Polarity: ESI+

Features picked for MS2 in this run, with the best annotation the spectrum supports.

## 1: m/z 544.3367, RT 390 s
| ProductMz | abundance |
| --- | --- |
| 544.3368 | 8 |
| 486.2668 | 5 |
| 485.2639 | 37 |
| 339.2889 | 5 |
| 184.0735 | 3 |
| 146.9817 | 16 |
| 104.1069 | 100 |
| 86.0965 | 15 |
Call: Lipid LPC 18:1 (C26H52NO7P, [M+Na]+), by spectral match. Compound class: lysophosphatidylcholine.

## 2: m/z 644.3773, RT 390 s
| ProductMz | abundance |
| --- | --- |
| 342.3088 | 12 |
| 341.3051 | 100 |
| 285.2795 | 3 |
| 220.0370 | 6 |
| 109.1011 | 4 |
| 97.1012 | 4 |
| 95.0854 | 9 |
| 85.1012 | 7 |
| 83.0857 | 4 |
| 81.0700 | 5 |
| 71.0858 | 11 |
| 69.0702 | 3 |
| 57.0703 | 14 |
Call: Composition C29H59NO12P+; not identified further. Class: Glycerophospholipids.

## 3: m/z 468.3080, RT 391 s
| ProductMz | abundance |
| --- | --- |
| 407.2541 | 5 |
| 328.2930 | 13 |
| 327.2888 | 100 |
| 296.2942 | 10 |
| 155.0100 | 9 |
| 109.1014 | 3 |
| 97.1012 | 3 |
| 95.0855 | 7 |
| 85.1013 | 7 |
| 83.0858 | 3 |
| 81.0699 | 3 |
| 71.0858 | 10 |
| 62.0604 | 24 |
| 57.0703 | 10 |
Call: Level 3: LPE 17:0 | C22H46NO7P | [M+H]+.
